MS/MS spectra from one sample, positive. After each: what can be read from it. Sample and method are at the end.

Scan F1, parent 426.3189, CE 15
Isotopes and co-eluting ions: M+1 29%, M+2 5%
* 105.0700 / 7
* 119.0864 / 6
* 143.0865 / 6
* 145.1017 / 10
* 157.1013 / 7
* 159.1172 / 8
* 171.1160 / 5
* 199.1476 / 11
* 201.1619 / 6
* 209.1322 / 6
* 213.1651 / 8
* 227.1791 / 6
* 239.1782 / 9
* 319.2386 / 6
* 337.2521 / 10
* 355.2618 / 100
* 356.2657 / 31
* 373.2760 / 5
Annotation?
[M+NH4]+ of C24H40O5: cholic acid, CC(CCC(=O)O)C1CCC2C3C(O)CC4CC(O)CCC4(C)C3CC(O)C12C, or an isomer much like it. (p = 0.96). Eluted at 5.8 min.
Ranked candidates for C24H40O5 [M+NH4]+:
  cholic acid, CC(CCC(=O)O)C1CCC2C3C(O)CC4CC(O)CCC4(C)C3CC(O)C12C, p=0.41
  CC(CCC(=O)O)C1C(O)CC2C3C(O)CC4CCCCC4(C)C3CC(O)C21C, p=0.06
  CC(CCC(=O)O)C1CC(O)C2C3CCC4CC(O)CCC4(C)C3C(O)CC12C, p=0.06
  avicholic acid, CC(CCC(=O)O)C1C(O)CC2C3C(O)CC4CC(O)CCC4(C)C3CCC21C, p=0.05
  CC(CCC(=O)O)C1CCC2C3C(O)CC4CC(O)CCC4(C)C3C(O)CC12C, p=0.03
  not listed, p=0.39
Peak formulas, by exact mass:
  373.2760 C24H37O3+ (2 H2O + NH3 lost)
  355.2618 C24H35O2+ (H9NO3 lost)
  337.2521 C24H33O+ (H11NO4 lost)
  227.1791 C17H23+
  213.1651 C16H21+
  209.1322 C16H17+
  199.1476 C15H19+
  171.1160 C13H15+
  159.1172 C12H15+
  157.1013 C12H13+
  145.1017 C11H13+
  143.0865 C11H11+
  119.0864 C9H11+
  105.0700 C8H9+

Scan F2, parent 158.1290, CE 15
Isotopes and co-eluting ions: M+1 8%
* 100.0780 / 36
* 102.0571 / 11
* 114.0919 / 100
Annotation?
Ion formula C7H16N3O+; adduct and structure open. May be an in-source fragment. (p = 0.96). Eluted at 8.8 min.
Peak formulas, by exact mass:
  114.0919 C6H12NO+ (CH4N2 lost)

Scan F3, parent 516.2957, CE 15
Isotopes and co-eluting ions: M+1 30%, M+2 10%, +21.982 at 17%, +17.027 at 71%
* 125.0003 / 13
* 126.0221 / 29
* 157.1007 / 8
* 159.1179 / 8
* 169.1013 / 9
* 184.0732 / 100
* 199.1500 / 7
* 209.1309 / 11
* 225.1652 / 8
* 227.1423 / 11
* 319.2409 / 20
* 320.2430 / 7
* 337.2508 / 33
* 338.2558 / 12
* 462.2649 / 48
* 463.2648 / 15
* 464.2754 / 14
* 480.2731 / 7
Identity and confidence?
Ion C26H46NO7S+; neutral C26H45NO7S, RDBE 5; structure open. Eluted at 3.0 min.
Peak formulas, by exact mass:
  337.2508 C24H33O+
  319.2409 C24H31+
  227.1423 C16H19O+
  225.1652 C17H21+
  184.0732 C9H12O4+•
  169.1013 C13H13+
  159.1179 C12H15+
  157.1007 C12H13+
  126.0221 C2H8NO3S+

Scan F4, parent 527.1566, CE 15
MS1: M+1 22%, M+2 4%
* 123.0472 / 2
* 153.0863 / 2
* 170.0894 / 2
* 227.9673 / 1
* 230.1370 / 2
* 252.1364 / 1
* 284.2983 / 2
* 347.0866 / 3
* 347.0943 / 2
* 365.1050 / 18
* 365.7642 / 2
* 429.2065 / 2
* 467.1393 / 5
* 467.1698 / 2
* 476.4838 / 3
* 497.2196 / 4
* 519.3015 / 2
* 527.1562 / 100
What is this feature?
Ion formula C18H32NaO16+; adduct and structure open. Class: Organooxygen compounds. (p = 0.98). Eluted at 12.4 min.
Peak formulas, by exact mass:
  527.1562 C18H32NaO16+ (precursor)
  365.1050 C12H22NaO11+
  347.0943 C12H20NaO10+

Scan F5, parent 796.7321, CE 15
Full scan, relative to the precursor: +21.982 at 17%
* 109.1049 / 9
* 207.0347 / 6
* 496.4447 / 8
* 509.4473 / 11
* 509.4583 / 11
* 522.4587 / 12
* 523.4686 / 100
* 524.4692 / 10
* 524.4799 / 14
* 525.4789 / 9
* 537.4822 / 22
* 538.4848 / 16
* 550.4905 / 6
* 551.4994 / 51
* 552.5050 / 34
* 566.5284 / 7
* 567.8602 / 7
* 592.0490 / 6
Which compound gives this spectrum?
[M+NH4]+ of TG 46:0, C49H94O6 (rule-based lipid annotation). Eluted at 15.8 min.
Peak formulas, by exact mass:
  538.4848 C33H64NO4+
  509.4583 C32H61O4+

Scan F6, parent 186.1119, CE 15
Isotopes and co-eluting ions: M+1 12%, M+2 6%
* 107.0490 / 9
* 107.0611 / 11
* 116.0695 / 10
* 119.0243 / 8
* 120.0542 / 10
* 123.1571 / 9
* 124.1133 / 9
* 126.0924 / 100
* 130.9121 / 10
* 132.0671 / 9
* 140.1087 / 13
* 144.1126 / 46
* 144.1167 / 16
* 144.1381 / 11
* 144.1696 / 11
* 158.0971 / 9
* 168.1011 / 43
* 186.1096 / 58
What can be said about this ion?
Ion formula C9H16NO3+; adduct and structure open. (p = 0.99). Eluted at 9.3 min.
Ranked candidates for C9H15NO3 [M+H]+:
  Ecgonine, CN1C2CCC1C(C(=O)O)C(O)C2, p=0.26
  not listed, p=0.74
Peak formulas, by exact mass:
  168.1011 C9H14NO2+ (H2O lost)
  126.0924 C7H12NO+ (C2H4O2 lost)
  124.1133 C8H14N+ (CH2O3 lost)
  107.0490 C7H7O+ (C2H9NO2 lost)

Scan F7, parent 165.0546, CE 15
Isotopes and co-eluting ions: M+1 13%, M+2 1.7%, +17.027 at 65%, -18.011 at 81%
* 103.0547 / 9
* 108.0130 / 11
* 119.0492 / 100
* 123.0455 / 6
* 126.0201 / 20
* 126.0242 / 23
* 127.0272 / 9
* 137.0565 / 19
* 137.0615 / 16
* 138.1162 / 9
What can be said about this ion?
Ion formula C9H9O3+; adduct and structure open. (p = 1.00). Eluted at 8.1 min.
Peak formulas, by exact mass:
  119.0492 C8H7O+ (CH2O2 lost)
  103.0547 C8H7+ (CH2O3 lost)

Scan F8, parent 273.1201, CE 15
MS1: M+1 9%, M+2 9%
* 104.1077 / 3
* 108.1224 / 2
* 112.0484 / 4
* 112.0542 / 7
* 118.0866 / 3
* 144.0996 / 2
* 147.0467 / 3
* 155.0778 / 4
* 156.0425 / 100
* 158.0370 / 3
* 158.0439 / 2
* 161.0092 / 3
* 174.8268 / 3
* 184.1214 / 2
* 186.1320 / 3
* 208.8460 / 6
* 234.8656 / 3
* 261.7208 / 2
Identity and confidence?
Ion formula C10H22KN2O4+; adduct and structure open. This ion alone may not settle the call. (p = 0.95). Eluted at 7.2 min.
Peak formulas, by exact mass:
  156.0425 C5H11KNO2+

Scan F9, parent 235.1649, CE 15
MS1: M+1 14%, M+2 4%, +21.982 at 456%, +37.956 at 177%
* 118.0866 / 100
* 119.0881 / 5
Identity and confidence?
Ion formula C10H23N2O4+; adduct and structure open. Class: Carboxylic acids and derivatives. (p = 0.97). Eluted at 7.2 min.
Peak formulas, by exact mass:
  118.0866 C5H12NO2+

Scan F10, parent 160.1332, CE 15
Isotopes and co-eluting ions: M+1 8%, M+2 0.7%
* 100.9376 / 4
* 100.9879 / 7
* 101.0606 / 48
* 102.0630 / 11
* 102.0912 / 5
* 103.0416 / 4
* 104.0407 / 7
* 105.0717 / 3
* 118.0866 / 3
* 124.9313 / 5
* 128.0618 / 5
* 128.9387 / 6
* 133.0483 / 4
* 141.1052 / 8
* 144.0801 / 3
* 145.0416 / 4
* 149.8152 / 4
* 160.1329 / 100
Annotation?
Ion formula C8H18NO2+; adduct and structure open. (p = 0.93). Eluted at 10.4 min.
Peak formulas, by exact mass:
  160.1329 C8H18NO2+ (precursor)
  118.0866 C5H12NO2+ (C3H6 lost)
  102.0912 C5H12NO+ (C3H6O lost)
  101.0606 C5H9O2+ (C3H9N lost)

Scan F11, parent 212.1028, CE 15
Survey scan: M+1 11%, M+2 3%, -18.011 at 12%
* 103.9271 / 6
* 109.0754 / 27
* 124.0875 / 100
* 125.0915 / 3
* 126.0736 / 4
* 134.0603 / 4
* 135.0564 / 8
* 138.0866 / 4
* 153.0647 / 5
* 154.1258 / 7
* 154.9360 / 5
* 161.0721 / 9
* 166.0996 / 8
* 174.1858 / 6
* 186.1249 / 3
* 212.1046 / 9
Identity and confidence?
Likely formula C9H13N3O3 ([M+H]+, ion C9H14N3O3+). (p = 0.95). Eluted at 8.0 min.
Ranked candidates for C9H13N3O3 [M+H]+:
  N-Acetyl-1-methyl-histidine, CC(=O)NC(Cc1cn(C)cn1)C(=O)O, p=0.31
  not listed, p=0.69
Peak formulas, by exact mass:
  212.1046 C9H14N3O3+ (precursor)
  135.0564 C7H7N2O+ (C2H7NO2 lost)
  134.0603 C8H8NO+ (CH6N2O2 lost)
  124.0875 C6H10N3+ (C3H4O3 lost)
  109.0754 C6H9N2+

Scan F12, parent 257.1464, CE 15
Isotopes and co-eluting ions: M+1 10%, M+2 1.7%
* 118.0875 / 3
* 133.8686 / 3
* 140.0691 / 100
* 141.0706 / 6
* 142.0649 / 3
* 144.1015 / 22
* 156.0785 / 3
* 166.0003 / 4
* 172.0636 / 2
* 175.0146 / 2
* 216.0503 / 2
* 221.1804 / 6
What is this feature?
Ion formula C10H22N2NaO4+; adduct and structure open. This ion alone may not settle the call. (p = 0.95). Eluted at 7.2 min.
Peak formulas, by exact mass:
  144.1015 C7H14NO2+
  140.0691 C5H11NNaO2+

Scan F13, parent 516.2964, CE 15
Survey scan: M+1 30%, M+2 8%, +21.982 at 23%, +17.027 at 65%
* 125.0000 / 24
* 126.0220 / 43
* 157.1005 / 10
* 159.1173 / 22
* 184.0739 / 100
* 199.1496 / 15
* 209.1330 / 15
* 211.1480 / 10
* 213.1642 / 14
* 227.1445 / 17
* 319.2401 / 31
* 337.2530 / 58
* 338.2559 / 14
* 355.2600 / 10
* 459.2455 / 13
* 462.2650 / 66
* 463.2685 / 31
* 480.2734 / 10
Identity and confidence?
Level 4: C26H45NO7S | [M+H]+. Eluted at 3.8 min.
Peak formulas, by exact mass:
  337.2530 C24H33O+
  227.1445 C16H19O+
  213.1642 C16H21+
  211.1480 C16H19+
  209.1330 C16H17+
  199.1496 C15H19+
  184.0739 C9H12O4+•
  159.1173 C12H15+
  157.1005 C12H13+
  126.0220 C2H8NO3S+

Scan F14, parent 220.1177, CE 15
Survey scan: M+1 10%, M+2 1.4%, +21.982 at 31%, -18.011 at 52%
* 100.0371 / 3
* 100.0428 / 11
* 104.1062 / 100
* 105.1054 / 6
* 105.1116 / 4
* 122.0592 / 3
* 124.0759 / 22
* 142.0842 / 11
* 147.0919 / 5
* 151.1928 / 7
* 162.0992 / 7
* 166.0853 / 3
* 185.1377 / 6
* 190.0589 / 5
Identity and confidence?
Ion formula C9H18NO5+; adduct and structure open. (p = 0.94). Eluted at 7.3 min.
Ranked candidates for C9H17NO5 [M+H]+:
  pantothenic acid, CC(C)(CO)C(O)C(=O)NCCC(=O)O, p=0.13
  not listed, p=0.87
Peak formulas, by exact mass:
  124.0759 C7H10NO+ (C2H8O4 lost)
  104.1062 C5H14NO+

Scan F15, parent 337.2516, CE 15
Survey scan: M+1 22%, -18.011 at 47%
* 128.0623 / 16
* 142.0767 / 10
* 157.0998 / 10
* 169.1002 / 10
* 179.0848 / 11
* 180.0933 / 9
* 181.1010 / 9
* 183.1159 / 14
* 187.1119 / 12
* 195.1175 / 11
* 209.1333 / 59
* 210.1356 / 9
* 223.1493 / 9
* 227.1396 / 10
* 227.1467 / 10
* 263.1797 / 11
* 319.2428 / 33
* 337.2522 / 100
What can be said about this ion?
Best ion formula, uncertain: C24H33O+. (p = 0.63). Eluted at 4.3 min.
Peak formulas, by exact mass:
  337.2522 C24H33O+ (precursor)
  319.2428 C24H31+ (H2O lost)
  263.1797 C20H23+ (C4H10O lost)
  223.1493 C17H19+
  209.1333 C16H17+
  195.1175 C15H15+
  187.1119 C13H15O+
  183.1159 C14H15+
  181.1010 C14H13+
  180.0933 C14H12+•
  179.0848 C14H11+
  128.0623 C10H8+•

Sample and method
Acquired on: Waters SYNAPT G2-S
